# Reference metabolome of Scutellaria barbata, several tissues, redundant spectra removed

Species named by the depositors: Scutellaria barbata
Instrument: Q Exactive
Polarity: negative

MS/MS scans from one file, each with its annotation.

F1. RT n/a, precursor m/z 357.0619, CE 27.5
121.0297 100 <C7H5O2->
181.0660 6 <C13H9O- loss of C5H4O7>
225.0559 7 <C14H9O3- loss of C4H4O5>
313.0722 8 <C17H13O6- loss of CO2>
357.0616 31 <C18H13O8- (precursor)>
Interpretation: C18H13O8-; most likely C18H14O8 as [M-H]-. No structure assigned.
Candidates for C18H14O8 [M-H]-, with the chance of each: 4-[2-(4-carboxybenzoyl)oxyethoxycarbonyl]benzoic acid, O=C(O)c1ccc(C(=O)OCCOC(=O)c2ccc(C(=O)O)cc2)cc1 (0.30); 3-[2-(3-carboxybenzoyl)oxyethoxycarbonyl]benzoic acid, O=C(O)c1cccc(C(=O)OCCOC(=O)c2cccc(C(=O)O)c2)c1 (0.05); not listed (0.65)

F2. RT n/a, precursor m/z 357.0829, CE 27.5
83.0139 11 <C4H3O2->
109.0297 5 <C6H5O2->
125.0246 7 <C6H5O3->
151.0039 15
153.0195 100 <C7H5O4->
154.0229 4
195.0301 5 <C9H7O5- loss of C6H10O5>
357.0833 4 <C15H17O10- (precursor)>
Interpretation: C15H17O10-; most likely C15H18O10 as [M-H]-. No structure assigned.

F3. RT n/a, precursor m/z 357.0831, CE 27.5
83.0139 10 <C4H3O2->
125.0246 7 <C6H5O3->
151.0039 15
153.0195 100 <C7H5O4->
154.0228 4
195.0298 4 <C9H7O5- loss of C6H10O5>
Interpretation: C15H17O10-; most likely C15H18O10 as [M-H]-. No structure assigned. Likely class: Organooxygen compounds.

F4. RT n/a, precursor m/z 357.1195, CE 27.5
59.0138 47 <C2H3O2->
71.0139 19 <C3H3O2->
85.0296 4 <C4H5O2->
89.0246 19 <C3H5O3->
101.0245 13 <C4H5O3->
113.0245 8 <C5H5O3->
119.0354 8 <C4H7O4->
119.0502 4
162.0324 70
177.0558 100 <C10H9O3- loss of C6H12O6>
178.0593 7
357.1187 6 <C16H21O9- (precursor)>
Interpretation: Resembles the [M-H]- spectrum of Hydroxytyrosol 1-O-glucoside (OCC1OC(OCCc2ccc(O)c(O)c2)C(O)C(O)C1O, m/z 315.1085); the precursor differs by +C2H2O. Ion C16H21O9-, neutral C16H22O9. Treat the relationship as a lead only.

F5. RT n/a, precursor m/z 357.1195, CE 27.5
59.0139 100 <C2H3O2->
71.0139 38 <C3H3O2->
73.0295 69 <C3H5O2->
83.0139 11 <C4H3O2->
85.0297 10 <C4H5O2->
89.0246 19 <C3H5O3->
92.0508 8
101.0245 39 <C4H5O3->
113.0246 16 <C5H5O3->
119.0353 8 <C4H7O4->
123.0454 20 <C7H7O2->
135.0454 87 <C8H7O2->
136.0403 18
153.0559 20 <C8H9O3->
297.0982 32
315.1089 66 <C14H19O8- loss of C2H2O>
316.1126 7
357.1195 27 <C16H21O9- (precursor)>
Interpretation: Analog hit: Hydroxytyrosol 1-O-glucoside | OCC1OC(OCCc2ccc(O)c(O)c2)C(O)C(O)C1O | [M-H]- | delta +42.0106 | +C2H2O. So [M-H]- of C16H22O9. Treat the relationship as a lead only.

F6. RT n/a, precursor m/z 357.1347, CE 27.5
119.0504 100 <C8H7O->
120.0537 4
237.0771 20 <C12H13O5- loss of C8H8O>
357.1348 15 <C20H21O6- (precursor)>
Interpretation: Level 3: related to the [M-H]- ion of 6-Prenylnaringenin, CC(C)=CCc1c(O)cc2c(c1O)C(=O)CC(c1ccc(O)cc1)O2, with +H2O (+18.0106 Da). Ion formula C20H21O6-. The formula is firmer than the structure.

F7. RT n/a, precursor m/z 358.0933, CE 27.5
82.0299 58 <C4H4NO->
93.0347 12 <C6H5O->
119.0502 16 <C8H7O->
123.0452 16 <C7H7O2->
126.0198 47 <C5H4NO3->
131.0504 32 <C9H7O->
147.0454 38 <C9H7O2->
149.0608 26 <C9H9O2->
151.0398 13 <C8H7O3->
161.0609 100 <C10H9O2- loss of C8H7NO5>
166.0512 23 <C8H8NO3- loss of C10H8O4>
188.0477 17 <C11H8O3-•>
189.0558 29 <C11H9O3- loss of C7H7NO4>
225.0915 12 <C15H13O2- loss of C3H3NO5>
286.1081 25 <C16H16NO4- loss of C2O3>
296.0938 13 <C17H14NO4- loss of CH2O3>
297.0770 12 <C17H13O5- loss of CH3NO2>
358.0926 26 <C18H16NO7- (precursor)>
Interpretation: C18H16NO7-; most likely C18H17NO7 as [M-H]-. No structure assigned.

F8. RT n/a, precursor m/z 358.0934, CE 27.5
107.0379 24 <C6H5NO-•>
151.0276 17 <C7H5NO3-•>
166.0511 99 <C8H8NO3- loss of C10H8O4>
167.0551 5
176.0353 12 <C9H6NO3- loss of C9H10O4>
192.0312 6 <C9H6NO4- loss of C9H10O3>
210.0409 100 <C9H8NO5- loss of C9H8O2>
211.0441 5
252.0516 97 <C11H10NO6- loss of C7H6O>
253.0549 5
358.0937 30 <C18H16NO7- (precursor)>
Interpretation: C18H16NO7-; most likely C18H17NO7 as [M-H]-. No structure assigned.
